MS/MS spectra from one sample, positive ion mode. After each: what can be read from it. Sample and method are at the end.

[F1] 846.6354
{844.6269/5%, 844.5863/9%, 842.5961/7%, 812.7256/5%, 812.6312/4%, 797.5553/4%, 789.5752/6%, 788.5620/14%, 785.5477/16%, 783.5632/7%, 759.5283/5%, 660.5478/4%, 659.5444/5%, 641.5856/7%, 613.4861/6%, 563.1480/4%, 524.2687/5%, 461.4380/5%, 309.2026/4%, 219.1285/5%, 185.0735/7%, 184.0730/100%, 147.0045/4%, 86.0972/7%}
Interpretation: [M+H]+ of PC O-42:7, C50H88NO7P (rule-based lipid annotation). tR 739 s.
Fragment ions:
  m/z 789.5752 C47H82O7P+ loss of C3H7N
  m/z 788.5620 C47H81O7P+•
  m/z 783.5632 C48H80O6P+ loss of C2H9NO
  m/z 759.5283 C45H76O7P+ loss of C5H13N
  m/z 309.2026 C18H29O4+
  m/z 147.0045 CH8O6P+

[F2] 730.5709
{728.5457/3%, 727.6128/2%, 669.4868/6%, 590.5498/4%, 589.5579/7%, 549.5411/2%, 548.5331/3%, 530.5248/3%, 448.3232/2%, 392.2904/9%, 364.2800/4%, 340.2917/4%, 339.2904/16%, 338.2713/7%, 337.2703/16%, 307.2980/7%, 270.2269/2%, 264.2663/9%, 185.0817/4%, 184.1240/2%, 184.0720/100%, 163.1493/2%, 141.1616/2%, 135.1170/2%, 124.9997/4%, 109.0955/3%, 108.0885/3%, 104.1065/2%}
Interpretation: Composition C41H81NO7P+; not identified further. (p = 0.91). tR 741 s.
Fragment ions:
  m/z 339.2904 C24H37N+•
  m/z 337.2703 C21H37O3+
  m/z 307.2980 C21H39O+
  m/z 264.2663 C18H34N+

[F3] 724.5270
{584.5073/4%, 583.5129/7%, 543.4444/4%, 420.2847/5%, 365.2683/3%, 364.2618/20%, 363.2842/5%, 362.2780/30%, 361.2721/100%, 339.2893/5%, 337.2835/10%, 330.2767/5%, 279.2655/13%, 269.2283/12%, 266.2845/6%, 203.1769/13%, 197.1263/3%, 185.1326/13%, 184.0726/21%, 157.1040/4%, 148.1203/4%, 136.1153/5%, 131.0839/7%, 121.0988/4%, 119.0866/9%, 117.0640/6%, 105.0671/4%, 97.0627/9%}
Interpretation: Composition C41H75NO7P+; not identified further. Likely class: Glycerophospholipids. (p = 1.00). tR 746 s.
Fragment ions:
  m/z 420.2847 C21H43NO5P+
  m/z 364.2618 C25H34NO+
  m/z 361.2721 C23H37O3+
  m/z 337.2835 C18H42O3P+
  m/z 330.2767 C22H36NO+
  m/z 279.2655 C19H35O+
  m/z 203.1769 C15H23+
  m/z 131.0839 C10H11+

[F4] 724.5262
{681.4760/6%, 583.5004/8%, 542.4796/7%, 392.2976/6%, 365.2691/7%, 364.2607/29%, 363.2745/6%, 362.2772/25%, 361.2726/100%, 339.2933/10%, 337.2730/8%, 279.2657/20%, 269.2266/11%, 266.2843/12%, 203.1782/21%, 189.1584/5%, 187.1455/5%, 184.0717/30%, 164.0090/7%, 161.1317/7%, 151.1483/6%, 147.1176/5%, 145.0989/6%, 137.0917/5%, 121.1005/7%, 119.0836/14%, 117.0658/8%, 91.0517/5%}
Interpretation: Composition C41H75NO7P+; not identified further. (p = 1.00). tR 747 s.
Fragment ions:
  m/z 364.2607 C25H34NO+
  m/z 361.2726 C23H37O3+
  m/z 337.2730 C21H37O3+
  m/z 279.2657 C19H35O+
  m/z 203.1782 C15H23+
  m/z 164.0090 C4H7NO4P+
  m/z 161.1317 C12H17+
  m/z 121.1005 C9H13+

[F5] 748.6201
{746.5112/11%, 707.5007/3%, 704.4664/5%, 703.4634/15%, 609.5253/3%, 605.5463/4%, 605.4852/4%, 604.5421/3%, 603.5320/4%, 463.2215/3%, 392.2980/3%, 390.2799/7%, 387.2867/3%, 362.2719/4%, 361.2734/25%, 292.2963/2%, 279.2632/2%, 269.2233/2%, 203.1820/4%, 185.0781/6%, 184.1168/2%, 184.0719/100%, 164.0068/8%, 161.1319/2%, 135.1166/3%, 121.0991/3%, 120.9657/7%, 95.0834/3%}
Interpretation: Level 3: PC O-34:0 | C42H86NO7P | [M+H]+. tR 749 s.

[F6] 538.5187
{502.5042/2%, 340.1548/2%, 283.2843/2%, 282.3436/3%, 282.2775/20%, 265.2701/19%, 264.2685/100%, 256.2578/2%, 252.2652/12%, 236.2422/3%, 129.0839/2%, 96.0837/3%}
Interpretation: Cer 18:1;O2/16:0, C34H67NO3, [M+H]+; ceramide by its class-specific fragments. Double-bond positions are not determined. tR 749 s.
Fragment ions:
  m/z 282.2775 C18H36NO+
  m/z 252.2652 C17H34N+

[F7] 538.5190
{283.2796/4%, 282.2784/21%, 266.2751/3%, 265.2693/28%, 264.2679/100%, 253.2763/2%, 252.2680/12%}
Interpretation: Fragments are those of a ceramide. Mass fits Cer 18:1;O2/16:0, C34H67NO3, as [M+H]+. tR 750 s.
Fragment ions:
  m/z 282.2784 C18H36NO+
  m/z 264.2679 C18H34N+
  m/z 252.2680 C17H34N+

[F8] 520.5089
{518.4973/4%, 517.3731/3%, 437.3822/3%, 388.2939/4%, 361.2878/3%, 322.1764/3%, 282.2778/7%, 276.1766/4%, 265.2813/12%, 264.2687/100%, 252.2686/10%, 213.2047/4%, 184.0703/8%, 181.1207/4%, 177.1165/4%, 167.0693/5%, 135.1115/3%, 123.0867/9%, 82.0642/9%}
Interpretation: Head-group and chain ions give ceramide: Cer 18:1;O2/16:0, C34H67NO3, [M+H-H2O]+. tR 751 s.
Fragment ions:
  m/z 282.2778 C18H36NO+
  m/z 181.1207 C11H17O2+
  m/z 82.0642 C5H8N+

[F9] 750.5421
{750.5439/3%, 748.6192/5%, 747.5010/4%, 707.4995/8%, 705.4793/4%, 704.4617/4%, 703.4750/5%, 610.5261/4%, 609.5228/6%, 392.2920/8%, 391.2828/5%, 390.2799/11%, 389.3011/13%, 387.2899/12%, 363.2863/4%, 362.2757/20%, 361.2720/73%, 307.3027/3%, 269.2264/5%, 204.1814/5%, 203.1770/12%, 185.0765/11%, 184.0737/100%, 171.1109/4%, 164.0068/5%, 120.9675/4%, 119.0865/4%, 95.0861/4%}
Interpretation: Composition C43H77NO7P+; not identified further. (p = 0.96). tR 755 s.
Fragment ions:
  m/z 750.5439 C43H77NO7P+ precursor
  m/z 707.4995 C41H72O7P+ loss of C2H5N
  m/z 610.5261 C37H73NO3P+
  m/z 609.5228 C41H69O3+
  m/z 392.2920 C27H38NO+
  m/z 389.3011 C25H41O3+
  m/z 387.2899 C28H37N+•
  m/z 363.2863 C23H39O3+
  m/z 361.2720 C23H37O3+
  m/z 203.1770 C15H23+
  m/z 120.9675 C2H2O4P+

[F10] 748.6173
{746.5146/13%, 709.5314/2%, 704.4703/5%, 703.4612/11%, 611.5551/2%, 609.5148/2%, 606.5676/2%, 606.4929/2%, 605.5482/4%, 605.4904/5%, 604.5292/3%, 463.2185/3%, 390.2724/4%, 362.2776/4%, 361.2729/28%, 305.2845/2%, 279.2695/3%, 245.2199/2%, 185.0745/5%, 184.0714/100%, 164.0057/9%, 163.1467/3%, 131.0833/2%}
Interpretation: Level 3: PC O-34:0 | C42H86NO7P | [M+H]+. tR 757 s.
Fragment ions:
  m/z 605.5482 C39H73O4+
  m/z 390.2724 C20H41NO4P+
  m/z 361.2729 C23H37O3+

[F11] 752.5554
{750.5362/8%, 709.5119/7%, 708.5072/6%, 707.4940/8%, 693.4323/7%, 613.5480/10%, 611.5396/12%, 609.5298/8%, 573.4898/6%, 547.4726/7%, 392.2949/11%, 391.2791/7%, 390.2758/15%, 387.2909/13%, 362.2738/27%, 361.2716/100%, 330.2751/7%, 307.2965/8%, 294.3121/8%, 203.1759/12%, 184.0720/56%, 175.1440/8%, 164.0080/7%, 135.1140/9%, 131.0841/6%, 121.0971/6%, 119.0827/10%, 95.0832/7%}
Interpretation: Composition C43H79NO7P+; not identified further. (p = 0.93). tR 764 s.
Fragment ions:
  m/z 709.5119 C41H74O7P+ loss of C2H5N
  m/z 707.4940 C41H72O7P+ loss of C2H7N
  m/z 613.5480 C41H73O3+
  m/z 609.5298 C38H74O3P+
  m/z 387.2909 C28H37N+•
  m/z 361.2716 C23H37O3+
  m/z 330.2751 C22H36NO+
  m/z 307.2965 C21H39O+
  m/z 294.3121 C20H40N+
  m/z 131.0841 C10H11+

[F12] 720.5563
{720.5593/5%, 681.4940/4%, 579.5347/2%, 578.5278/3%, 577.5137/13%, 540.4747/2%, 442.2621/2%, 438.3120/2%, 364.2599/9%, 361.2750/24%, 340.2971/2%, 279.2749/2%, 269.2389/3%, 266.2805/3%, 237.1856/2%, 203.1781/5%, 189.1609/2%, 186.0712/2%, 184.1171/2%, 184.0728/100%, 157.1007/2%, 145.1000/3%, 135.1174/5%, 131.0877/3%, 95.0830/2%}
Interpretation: Lipid PC 31:0 (C39H78NO8P, [M+H]+); chains and positions are not fixed. (p = 0.92). tR 770 s.
Fragment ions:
  m/z 577.5137 C37H69O4+
  m/z 361.2750 C26H35N+•
  m/z 203.1781 C15H23+

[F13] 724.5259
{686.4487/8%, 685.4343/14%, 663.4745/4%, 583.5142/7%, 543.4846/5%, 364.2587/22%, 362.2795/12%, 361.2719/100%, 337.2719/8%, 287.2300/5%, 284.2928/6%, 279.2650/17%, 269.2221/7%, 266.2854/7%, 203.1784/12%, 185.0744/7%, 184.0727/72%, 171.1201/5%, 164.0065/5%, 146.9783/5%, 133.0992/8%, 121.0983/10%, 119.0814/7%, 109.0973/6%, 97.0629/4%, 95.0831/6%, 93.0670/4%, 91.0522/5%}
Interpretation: Composition C41H75NO7P+; not identified further. (p = 1.00). tR 778 s.
Fragment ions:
  m/z 583.5142 C36H72O3P+
  m/z 543.4846 C33H68O3P+
  m/z 361.2719 C23H37O3+
  m/z 337.2719 C21H37O3+
  m/z 284.2928 C18H38NO+
  m/z 279.2650 C19H35O+
  m/z 203.1784 C15H23+

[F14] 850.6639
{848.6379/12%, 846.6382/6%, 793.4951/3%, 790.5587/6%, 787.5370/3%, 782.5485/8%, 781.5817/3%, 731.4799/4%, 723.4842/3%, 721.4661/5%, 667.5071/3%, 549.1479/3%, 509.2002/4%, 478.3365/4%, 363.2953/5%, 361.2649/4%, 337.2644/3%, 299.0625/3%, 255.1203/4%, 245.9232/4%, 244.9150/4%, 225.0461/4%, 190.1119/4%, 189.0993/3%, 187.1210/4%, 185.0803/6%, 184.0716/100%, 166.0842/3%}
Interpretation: Lipid: PC O-42:5 (C50H92NO7P, [M+H]+). Only the total of carbons and double bonds is known. tR 779 s.
Fragment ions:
  m/z 185.0803 C9H13O4+

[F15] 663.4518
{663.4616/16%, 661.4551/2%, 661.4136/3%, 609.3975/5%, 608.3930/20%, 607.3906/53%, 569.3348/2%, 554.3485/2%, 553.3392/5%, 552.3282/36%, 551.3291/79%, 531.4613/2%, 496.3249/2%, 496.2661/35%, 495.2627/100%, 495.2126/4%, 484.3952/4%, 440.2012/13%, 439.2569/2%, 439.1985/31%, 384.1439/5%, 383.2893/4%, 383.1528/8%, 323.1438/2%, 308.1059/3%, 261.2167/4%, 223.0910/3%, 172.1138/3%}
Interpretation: Putatively Tris(2,4-di-tert-butylphenyl)phosphate (C42H63O4P, [M+H]+): CC(C)(C)c1ccc(OP(=O)(Oc2ccc(C(C)(C)C)cc2C(C)(C)C)Oc2ccc(C(C)(C)C)cc2C(C)(C)C)c(C(C)(C)C)c1 Stereochemistry is not determined. tR 780 s.
Fragment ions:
  m/z 553.3392 C34H50O4P+
  m/z 495.2627 C30H40O4P+

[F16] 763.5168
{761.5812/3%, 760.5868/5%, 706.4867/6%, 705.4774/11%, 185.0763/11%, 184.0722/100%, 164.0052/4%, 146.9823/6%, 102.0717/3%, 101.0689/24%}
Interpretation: Unassigned. tR 781 s.

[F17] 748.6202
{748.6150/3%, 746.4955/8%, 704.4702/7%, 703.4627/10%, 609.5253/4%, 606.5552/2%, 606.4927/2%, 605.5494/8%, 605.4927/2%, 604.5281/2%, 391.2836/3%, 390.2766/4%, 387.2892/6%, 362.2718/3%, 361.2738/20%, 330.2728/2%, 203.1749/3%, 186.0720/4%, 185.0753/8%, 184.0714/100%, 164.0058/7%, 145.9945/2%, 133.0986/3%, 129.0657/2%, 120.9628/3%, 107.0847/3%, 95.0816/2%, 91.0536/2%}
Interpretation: Level 3: PC O-34:0 | C42H86NO7P | [M+H]+. Sum composition; the individual chains are not resolved. tR 782 s.
Fragment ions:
  m/z 748.6150 C42H87NO7P+ precursor
  m/z 605.5494 C39H73O4+

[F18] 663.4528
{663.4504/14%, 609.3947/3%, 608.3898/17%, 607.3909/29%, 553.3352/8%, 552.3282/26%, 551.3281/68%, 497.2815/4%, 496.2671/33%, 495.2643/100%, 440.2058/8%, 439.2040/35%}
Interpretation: [M+H]+, C42H63O4P, CC(C)(C)c1cc(C(C)(C)C)ccc1OP(=O)(Oc1ccc(C(C)(C)C)cc1C(C)(C)C)Oc1ccc(C(C)(C)C)cc1C(C)(C)C, Tris(2,4-di-tert-butylphenyl)phosphate [level 2] Isomers are not excluded. tR 783 s.
Fragment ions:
  m/z 663.4504 C42H64O4P+ precursor
  m/z 495.2643 C30H40O4P+

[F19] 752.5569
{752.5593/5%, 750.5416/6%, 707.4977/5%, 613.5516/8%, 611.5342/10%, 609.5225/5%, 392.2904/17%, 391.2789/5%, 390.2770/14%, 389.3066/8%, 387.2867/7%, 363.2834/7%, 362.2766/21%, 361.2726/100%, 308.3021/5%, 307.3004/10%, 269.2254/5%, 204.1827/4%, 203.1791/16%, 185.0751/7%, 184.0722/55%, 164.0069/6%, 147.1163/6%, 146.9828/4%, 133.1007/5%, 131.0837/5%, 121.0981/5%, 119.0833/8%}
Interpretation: Composition C43H79NO7P+; not identified further. Likely class: Glycerophospholipids. (p = 0.99). tR 788 s.
Fragment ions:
  m/z 752.5593 C43H79NO7P+ precursor
  m/z 707.4977 C41H72O7P+ loss of C2H7N
  m/z 613.5516 C41H73O3+
  m/z 611.5342 C41H71O3+
  m/z 609.5225 C41H69O3+
  m/z 390.2770 C27H36NO+
  m/z 387.2867 C25H39O3+
  m/z 361.2726 C23H37O3+
  m/z 269.2254 C20H29+
  m/z 203.1791 C15H23+
  m/z 147.1163 C11H15+
  m/z 146.9828 C4H4O4P+
  m/z 133.1007 C10H13+
  m/z 131.0837 C10H11+

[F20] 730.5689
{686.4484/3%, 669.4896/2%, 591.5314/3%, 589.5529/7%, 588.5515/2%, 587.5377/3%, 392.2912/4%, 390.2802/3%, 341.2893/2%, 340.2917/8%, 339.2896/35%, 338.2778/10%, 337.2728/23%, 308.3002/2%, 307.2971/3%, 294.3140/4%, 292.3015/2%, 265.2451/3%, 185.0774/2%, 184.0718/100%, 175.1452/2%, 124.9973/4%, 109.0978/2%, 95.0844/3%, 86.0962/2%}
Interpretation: Composition C41H81NO7P+; not identified further. Likely class: Glycerophospholipids. (p = 1.00). tR 789 s.
Fragment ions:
  m/z 589.5529 C39H73O3+
  m/z 339.2896 C24H37N+•
  m/z 337.2728 C21H37O3+
  m/z 294.3140 C20H40N+

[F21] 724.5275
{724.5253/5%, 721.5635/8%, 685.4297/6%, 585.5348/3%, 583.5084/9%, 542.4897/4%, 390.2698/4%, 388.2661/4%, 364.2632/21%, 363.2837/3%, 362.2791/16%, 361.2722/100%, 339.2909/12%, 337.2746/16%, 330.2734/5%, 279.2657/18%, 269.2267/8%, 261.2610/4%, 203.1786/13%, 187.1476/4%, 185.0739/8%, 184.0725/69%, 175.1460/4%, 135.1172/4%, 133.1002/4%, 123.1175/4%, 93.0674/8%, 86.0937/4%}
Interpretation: Composition C41H75NO7P+; not identified further. (p = 0.99). tR 790 s.
Fragment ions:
  m/z 724.5253 C41H75NO7P+ precursor
  m/z 542.4897 C36H64NO2+
  m/z 362.2791 C19H41NO3P+
  m/z 361.2722 C23H37O3+
  m/z 339.2909 C24H37N+•
  m/z 337.2746 C24H35N+•
  m/z 279.2657 C19H35O+
  m/z 203.1786 C15H23+
  m/z 133.1002 C10H13+

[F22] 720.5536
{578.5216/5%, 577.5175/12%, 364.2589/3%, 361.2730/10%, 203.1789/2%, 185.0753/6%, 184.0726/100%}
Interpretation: phosphatidylcholine; PC 31:0; C39H78NO8P; [M+H]+. Sum composition; the individual chains are not resolved. tR 790 s.
Fragment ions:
  m/z 577.5175 C37H69O4+

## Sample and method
Organism or sample type: Homo sapiens
Mass spectrometer: maXis
This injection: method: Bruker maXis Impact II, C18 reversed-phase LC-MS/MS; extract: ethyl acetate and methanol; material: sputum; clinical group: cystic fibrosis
Title: Longitudinal CF Sputum Samples
Tags: Cystic Fibrosis
